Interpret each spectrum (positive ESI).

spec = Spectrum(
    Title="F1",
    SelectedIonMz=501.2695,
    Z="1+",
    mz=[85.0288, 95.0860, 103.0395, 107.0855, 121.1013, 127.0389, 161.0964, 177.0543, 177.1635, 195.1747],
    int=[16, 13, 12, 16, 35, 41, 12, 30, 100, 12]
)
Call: The ion is C25H41O10+. Elutes at 297 s.
Peak assignments: 85.0288 = C4H5O2+; 95.0860 = C7H11+; 103.0395 = C4H7O3+; 107.0855 = C8H11+; 121.1013 = C9H13+; 127.0389 = C6H7O3+; 161.0964 = C11H13O+; 177.0543 = C10H9O3+; 177.1635 = C13H21+; 195.1747 = C13H23O+

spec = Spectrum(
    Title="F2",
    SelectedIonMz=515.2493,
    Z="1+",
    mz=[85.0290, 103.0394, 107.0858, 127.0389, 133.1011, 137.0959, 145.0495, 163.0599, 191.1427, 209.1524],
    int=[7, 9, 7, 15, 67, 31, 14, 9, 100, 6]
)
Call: The ion is C25H39O11+. Elutes at 302 s.
Peak assignments: 85.0290 = C4H5O2+; 103.0394 = C4H7O3+; 107.0858 = C8H11+; 127.0389 = C6H7O3+; 133.1011 = C10H13+; 137.0959 = C9H13O+; 145.0495 = C6H9O4+; 163.0599 = C6H11O5+; 191.1427 = C13H19O+

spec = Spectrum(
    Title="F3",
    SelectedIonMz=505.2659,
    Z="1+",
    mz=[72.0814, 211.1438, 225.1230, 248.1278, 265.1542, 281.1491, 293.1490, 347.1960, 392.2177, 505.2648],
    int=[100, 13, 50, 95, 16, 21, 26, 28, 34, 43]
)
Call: C25H37N4O7+; most likely C25H36N4O7 as [M+H]+. No structure assigned. Elutes at 302 s.
Structure candidates for C25H36N4O7 [M+H]+, most likely first: CC(=O)NC(C)C(=O)NC1C(=O)NC(C(C)C)C(=O)NC(C(=O)O)Cc2ccc(cc2)OC1C(C)C (in silico) 0.15; none of these 0.85
Peak assignments: 72.0814 = C4H10N+; 211.1438 = C11H19N2O2+; 225.1230 = C11H17N2O3+; 248.1278 = C14H18NO3+; 265.1542 = C14H21N2O3+; 281.1491 = C14H21N2O4+; 293.1490 = C15H21N2O4+; 347.1960 = C19H27N2O4+ (C6H10N2O3 lost); 392.2177 = C20H30N3O5+ (C5H7NO2 lost); 505.2648 = precursor

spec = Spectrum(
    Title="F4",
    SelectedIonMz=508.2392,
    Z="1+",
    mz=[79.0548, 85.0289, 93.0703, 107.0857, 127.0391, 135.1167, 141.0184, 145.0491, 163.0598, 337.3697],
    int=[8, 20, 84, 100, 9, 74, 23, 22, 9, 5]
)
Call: C22H38NO12+; most likely C22H34O12 as [M+NH4]+. No structure assigned. Elutes at 304 s.
Peak assignments: 79.0548 = C6H7+; 85.0289 = C4H5O2+; 93.0703 = C7H9+; 107.0857 = C8H11+; 127.0391 = C6H7O3+; 135.1167 = C10H15+; 141.0184 = C6H5O4+; 145.0491 = C6H9O4+; 163.0598 = C6H11O5+

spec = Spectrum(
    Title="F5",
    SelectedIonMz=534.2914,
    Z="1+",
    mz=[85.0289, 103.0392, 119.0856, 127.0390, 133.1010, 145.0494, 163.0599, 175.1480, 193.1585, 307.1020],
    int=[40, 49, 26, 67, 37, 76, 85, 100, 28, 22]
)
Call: C25H44NO11+; most likely C25H40O11 as [M+NH4]+. No structure assigned. Likely class: Saccharolipids. Elutes at 312 s.
Peak assignments: 85.0289 = C4H5O2+; 103.0392 = C4H7O3+; 119.0856 = C9H11+; 127.0390 = C6H7O3+; 133.1010 = C10H13+; 145.0494 = C6H9O4+; 163.0599 = C6H11O5+; 175.1480 = C13H19+; 193.1585 = C13H21O+; 307.1020 = C12H19O9+

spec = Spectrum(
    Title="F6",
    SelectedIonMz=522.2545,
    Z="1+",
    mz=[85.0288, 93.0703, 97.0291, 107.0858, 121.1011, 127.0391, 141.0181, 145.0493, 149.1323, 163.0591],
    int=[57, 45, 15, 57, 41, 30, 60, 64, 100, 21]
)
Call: C23H40NO12+; most likely C23H36O12 as [M+NH4]+. No structure assigned. Elutes at 322 s.
Peak assignments: 85.0288 = C4H5O2+; 93.0703 = C7H9+; 97.0291 = C5H5O2+; 107.0858 = C8H11+; 121.1011 = C9H13+; 127.0391 = C6H7O3+; 141.0181 = C6H5O4+; 145.0493 = C6H9O4+; 149.1323 = C11H17+

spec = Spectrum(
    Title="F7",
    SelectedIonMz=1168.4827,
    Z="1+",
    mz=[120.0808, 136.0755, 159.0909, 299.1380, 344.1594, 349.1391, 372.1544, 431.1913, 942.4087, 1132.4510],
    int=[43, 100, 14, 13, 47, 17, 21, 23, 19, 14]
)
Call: No annotation. Elutes at 335 s.

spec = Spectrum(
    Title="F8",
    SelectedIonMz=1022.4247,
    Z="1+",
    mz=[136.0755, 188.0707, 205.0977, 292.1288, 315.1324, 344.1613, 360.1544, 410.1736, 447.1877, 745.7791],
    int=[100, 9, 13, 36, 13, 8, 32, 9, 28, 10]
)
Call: No annotation. Elutes at 342 s.

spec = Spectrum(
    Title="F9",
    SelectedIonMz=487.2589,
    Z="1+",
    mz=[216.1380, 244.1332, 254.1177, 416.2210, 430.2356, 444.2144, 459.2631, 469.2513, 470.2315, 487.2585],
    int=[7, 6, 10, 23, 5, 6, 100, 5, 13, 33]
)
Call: Ion formula probably C30H35N2O4+. Elutes at 357 s.
Peak assignments: 216.1380 = C14H18NO+; 244.1332 = C15H18NO2+; 254.1177 = C16H16NO2+; 416.2210 = C27H30NO3+ (C3H5NO lost); 459.2631 = C29H35N2O3+ (CO lost); 469.2513 = C30H33N2O3+ (H2O lost); 470.2315 = C30H32NO4+ (NH3 lost); 487.2585 = precursor

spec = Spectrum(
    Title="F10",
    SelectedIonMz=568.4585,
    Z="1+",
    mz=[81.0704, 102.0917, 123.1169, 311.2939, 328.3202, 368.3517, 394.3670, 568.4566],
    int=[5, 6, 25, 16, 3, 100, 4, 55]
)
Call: C33H62NO6+; most likely C33H61NO6 as [M+H]+. No structure assigned. Likely class: Fatty Acyls. Elutes at 464 s.
Structure candidates for C33H61NO6 [M+H]+, most likely first: CCCCCCCCCCCCCCCCCC(=O)OCCN1C(C)(C)CC(OC(=O)CCC(=O)O)CC1(C)C (in silico) 0.22; none of these 0.78
Peak assignments: 81.0704 = C6H9+; 102.0917 = C5H12NO+; 123.1169 = C9H15+; 311.2939 = C20H39O2+; 368.3517 = C23H46NO2+; 394.3670 = C25H48NO2+ (C8H14O4 lost); 568.4566 = precursor

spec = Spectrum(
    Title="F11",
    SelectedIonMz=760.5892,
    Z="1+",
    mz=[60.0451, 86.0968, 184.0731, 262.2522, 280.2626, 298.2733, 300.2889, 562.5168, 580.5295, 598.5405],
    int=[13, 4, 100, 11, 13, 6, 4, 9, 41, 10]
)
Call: [M+H]+ of PC 34:1, C42H82NO8P (rule-based lipid annotation). Elutes at 505 s.
Peak assignments: 60.0451 = C2H6NO+; 184.0731 = C5H15NO4P+; 262.2522 = C18H32N+; 280.2626 = C18H34NO+; 298.2733 = C18H36NO2+; 300.2889 = C18H38NO2+; 580.5295 = C36H70NO4+ (C6H13O4P lost); 598.5405 = C36H72NO5+ (C6H11O3P lost)

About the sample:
Organism or sample type: Mesembryanthemum cordifolium
MS platform: Orbitrap Fusion
Material: flower
Setting: botanical garden, adult live plants
Dataset: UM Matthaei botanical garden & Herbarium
